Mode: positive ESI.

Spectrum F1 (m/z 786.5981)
[786.6012,22] (C44H85NO8P+ (precursor))
[184.0733,999] (C5H15NO4P+)
[124.9999,211] (C2H6O4P+)
[98.9845,34]
[86.0969,295] (C5H12N+)
[71.0735,31]
[60.0815,59] (C3H10N+)
Annotation?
Level 3: PC 36:2 | C44H84NO8P | [M+H]+. RT 5.4 min.

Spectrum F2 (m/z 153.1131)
[153.1132,743] (C7H13N4+ (precursor))
[136.0868,298] (C7H10N3+ (NH3 lost))
[112.0871,999] (C5H10N3+ (C2H3N lost))
[112.0181,262]
[111.0795,526]
[110.0715,582] (C5H8N3+ (C2H5N lost))
[110.0351,290]
[95.0607,259] (C5H7N2+ (C2H6N2 lost))
[83.0496,731]
[70.0657,284] (C4H8N+ (C3H5N3 lost))
Which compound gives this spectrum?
The ion is C7H13N4+. (p = 0.94). RT 5.4 min.

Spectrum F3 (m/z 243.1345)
[243.1367,248] (C12H15N6+ (precursor))
[231.0986,48]
[220.1187,464]
[202.1086,469] (C10H12N5+ (C2H3N lost))
[179.0920,183]
[161.0820,999] (C8H9N4+ (C4H6N2 lost))
[121.0637,54]
[120.0558,179] (C6H6N3+ (C6H9N3 lost))
[93.0451,46] (C5H5N2+ (C7H10N4 lost))
[68.0501,58] (C4H6N+ (C8H9N5 lost))
What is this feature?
The ion is C12H15N6+. Another ion of the same compound would help confirm this. (p = 0.97). RT 5.4 min.

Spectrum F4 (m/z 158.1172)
[158.1174,280] (C8H16NO2+ (precursor))
[112.1123,999] (C7H14N+ (CH2O2 lost))
[112.0759,148] (C6H10NO+ (C2H6O lost))
[102.0917,111] (C5H12NO+ (C3H4O lost))
[102.0552,199] (C4H8NO2+ (C4H8 lost))
[87.0556,175]
[86.0968,476] (C5H12N+ (C3H4O2 lost))
[70.0658,114] (C4H8N+ (C4H8O2 lost))
[69.0705,171] (C5H9+ (C3H7NO2 lost))
[56.0502,277] (C3H6N+ (C5H10O2 lost))
Annotation?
C8H16NO2+; most likely C8H15NO2 as [M+H]+. No structure assigned. Likely class: Carboxylic acids and derivatives. (p = 0.87). RT 5.4 min.
Chance of each structure for C8H15NO2 [M+H]+: 2-(ethenylamino)-4-methylpentanoic acid, C=CNC(CC(C)C)C(=O)O 0.13; 2-methyl-4-(2-methylpropyl)-1,3-oxazolidin-5-one, CC(C)CC1NC(C)OC1=O 0.04; other 0.83

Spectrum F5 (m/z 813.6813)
[185.0768,37]
[184.0733,999] (C5H15NO4P+)
[124.9999,196] (C2H6O4P+)
[86.0968,266] (C5H12N+)
[71.0735,24]
[60.0815,53] (C3H10N+)
What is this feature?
sphingomyelin; SM 42:2;O2; C47H93N2O6P; [M+H]+. RT 5.4 min.

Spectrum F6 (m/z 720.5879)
[720.5862,29] (C40H83NO7P+ (precursor))
[605.5444,23]
[184.0733,999] (C5H15NO4P+)
[124.9998,201] (C2H6O4P+)
[104.1071,26]
[98.9846,24]
[86.0969,270] (C5H12N+)
[71.0736,29]
[60.0815,50] (C3H10N+)
Identity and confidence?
Level 3: PC O-32:0 | C40H82NO7P | [M+H]+. Only the total of carbons and double bonds is known. RT 5.4 min.

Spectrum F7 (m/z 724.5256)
[364.2591,310]
[361.2732,999] (C23H37O3+)
[119.0856,149] (C9H11+)
[95.0859,138] (C7H11+)
[93.0702,194] (C7H9+)
[91.0547,287] (C7H7+)
[81.0702,314] (C6H9+)
[79.0546,247] (C6H7+)
[69.0703,177] (C5H9+)
[67.0549,311] (C5H7+)
Identity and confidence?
The ion is C41H75NO7P+. Likely class: Glycerophospholipids. (p = 1.00). RT 5.4 min.

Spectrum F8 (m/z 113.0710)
[113.0711,74] (C5H9N2O+ (precursor))
[96.0084,35]
[95.0607,21]
[83.0608,999] (C4H7N2+ (CH2O lost))
[70.0293,70] (C3H4NO+ (C2H5N lost))
[54.0346,121] (C3H4N+ (C2H5NO lost))
Identity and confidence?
The ion is C5H9N2O+. (p = 0.99). RT 5.4 min.

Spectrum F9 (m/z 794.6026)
[653.5483,111] (C36H78O7P+ (C10H7N lost))
[184.0733,999] (C5H15NO4P+)
[124.9999,244] (C2H6O4P+)
[95.0862,34]
[86.0969,320] (C5H12N+)
[81.0704,40] (C6H9+)
[71.0735,33]
[67.0548,41] (C5H7+)
[60.0815,50] (C3H10N+)
[57.0706,37]
What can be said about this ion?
[M+H]+ of PC O-38:5, C46H84NO7P. (p = 0.95). RT 5.4 min.

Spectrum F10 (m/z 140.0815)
[140.0818,522] (C6H10N3O+ (precursor))
[122.0714,497] (C6H8N3+ (H2O lost))
[116.9721,75]
[99.0557,228] (C4H7N2O+ (C2H3N lost))
[98.0716,999] (C4H8N3+ (C2H2O lost))
[95.0606,27]
[81.0452,29]
[71.0609,50] (C3H7N2+ (C3H3NO lost))
[58.0295,251] (C2H4NO+ (C4H6N2 lost))
[57.0454,102] (C2H5N2+ (C4H5NO lost))
What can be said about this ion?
The ion is C6H10N3O+. (p = 0.99). RT 5.5 min.

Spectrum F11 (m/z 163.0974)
[163.0978,813] (C8H11N4+ (precursor))
[140.0818,207]
[136.0870,302] (C7H10N3+ (HCN lost))
[123.0792,548] (C6H9N3+•)
[122.0714,999] (C6H8N3+ (C2H3N lost))
[105.0337,34]
[95.0607,90] (C5H7N2+ (C3H4N2 lost))
[82.0531,893]
[81.0452,724] (C4H5N2+ (C4H6N2 lost))
[54.0346,926] (C3H4N+ (C5H7N3 lost))
Which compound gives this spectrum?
The ion is C8H11N4+. (p = 1.00). RT 5.5 min.

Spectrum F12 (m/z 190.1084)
[190.1090,619] (C9H12N5+ (precursor))
[173.0824,142] (C9H9N4+ (NH3 lost))
[149.0818,946] (C7H9N4+ (C2H3N lost))
[148.0869,177] (C8H10N3+ (CH2N2 lost))
[122.0715,168] (C6H8N3+ (C3H4N2 lost))
[108.0562,184] (C5H6N3+ (C4H6N2 lost))
[107.0609,136] (C6H7N2+ (C3H5N3 lost))
[85.0290,153]
[80.0500,398] (C5H6N+ (C4H6N4 lost))
[67.0297,999] (C3H3N2+ (C6H9N3 lost))
What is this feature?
The ion is C9H12N5+. (p = 0.99). RT 5.5 min.

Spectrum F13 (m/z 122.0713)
[122.0714,999] (C6H8N3+ (precursor))
[107.0480,7]
[105.0453,21] (C6H5N2+ (NH3 lost))
[95.0607,103] (C5H7N2+ (HCN lost))
[94.0654,24]
[82.0530,59]
[82.0485,11]
[81.0452,208] (C4H5N2+ (C2H3N lost))
[68.0500,28] (C4H6N+ (C2H2N2 lost))
[54.0346,73] (C3H4N+ (C3H4N2 lost))
What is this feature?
The ion is C6H8N3+. (p = 1.00). RT 5.5 min.

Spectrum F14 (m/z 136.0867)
[136.0868,999] (C7H10N3+ (precursor))
[119.0605,28] (C7H7N2+ (NH3 lost))
[119.0352,29]
[109.0763,386] (C6H9N2+ (HCN lost))
[108.0557,31] (C5H6N3+ (C2H4 lost))
[96.0686,290]
[95.0608,266] (C5H7N2+ (C2H3N lost))
[91.0547,146]
[68.0501,148] (C4H6N+ (C3H4N2 lost))
[54.0346,83] (C3H4N+ (C4H6N2 lost))
Which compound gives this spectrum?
The ion is C7H10N3+. (p = 1.00). RT 5.5 min.

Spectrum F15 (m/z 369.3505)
[369.3508,999] (C27H45+ (precursor))
[161.1325,302] (C12H17+)
[147.1168,485] (C11H15+)
[135.1167,264] (C10H15+)
[109.1013,347] (C8H13+)
[105.0702,171] (C8H9+)
[95.0858,390] (C7H11+)
[93.0703,228] (C7H9+)
[81.0704,412] (C6H9+)
[67.0548,191] (C5H7+)
Which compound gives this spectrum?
The ion is C27H45+. Likely class: Steroids and steroid derivatives. (p = 1.00). RT 5.5 min.

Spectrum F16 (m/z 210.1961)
[210.1962,49] (C12H24N3+ (precursor))
[167.1546,37]
[139.1229,999] (C8H15N2+ (C4H9N lost))
[124.0992,24]
[111.0919,139] (C6H11N2+ (C6H13N lost))
[100.1124,110] (C6H14N+ (C6H10N2 lost))
[98.0968,99] (C6H12N+ (C6H12N2 lost))
[97.0764,116] (C5H9N2+ (C7H15N lost))
[72.0813,141] (C4H10N+ (C8H14N2 lost))
[70.0659,41] (C4H8N+ (C8H16N2 lost))
What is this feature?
The ion is C12H24N3+. (p = 0.98). RT 5.5 min.

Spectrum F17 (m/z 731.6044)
[339.2884,23]
[184.0733,999] (C5H15NO4P+)
[124.9999,189] (C2H6O4P+)
[98.9844,22]
[86.0969,271] (C5H12N+)
[71.0735,24]
[60.0815,46] (C3H10N+)
What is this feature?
SM 36:1;O2, C41H83N2O6P, [M+H]+; sphingomyelin by its class-specific fragments. Sum composition; the individual chains are not resolved. RT 5.5 min.

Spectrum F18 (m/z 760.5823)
[760.5822,23] (C42H83NO8P+ (precursor))
[184.0732,999] (C5H15NO4P+)
[124.9999,210] (C2H6O4P+)
[104.1072,20]
[98.9845,31]
[86.0968,300] (C5H12N+)
[71.0735,32]
[60.0814,58] (C3H10N+)
What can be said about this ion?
[M+H]+ of PC 34:1, C42H82NO8P (rule-based lipid annotation). RT 5.5 min.

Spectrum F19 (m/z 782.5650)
[782.5650,365] (C42H82NNaO8P+ (precursor))
[723.4913,302]
[599.5005,316] (C37H68NaO4+ (C5H14NO4P lost))
[184.0733,999]
[146.9817,738] (C2H5NaO4P+)
[124.9999,224]
[95.0859,162] (C7H11+)
[86.0968,870] (C5H12N+)
[67.0548,145] (C5H7+)
[57.0706,165] (C4H9+)
Best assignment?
The ion is C42H82NNaO8P+. Likely class: Glycerophospholipids. (p = 0.95). RT 5.5 min.

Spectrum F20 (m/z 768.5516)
[627.5332,999] (C41H71O4+ (C2H8NO4P lost))
[341.3043,351] (C21H41O3+)
[184.0733,674] (C5H15NO4P+)
[95.0858,245] (C7H11+)
[91.0546,270] (C7H7+)
[86.0968,247] (C5H12N+)
[81.0704,250] (C6H9+)
[71.0861,191] (C5H11+)
[67.0548,291] (C5H7+)
[57.0706,291] (C4H9+)
Which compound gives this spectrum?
The ion is C43H79NO8P+. Likely class: Glycerophospholipids. (p = 1.00). RT 5.5 min.

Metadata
Source: Golden Syrian hamster
Acquired on: Q Exactive Plus
Sample metadata: health: uninfected; method: C8 column, positive mode, Q Exactive Plus; material: spleen; treatment: antibiotics
Dataset: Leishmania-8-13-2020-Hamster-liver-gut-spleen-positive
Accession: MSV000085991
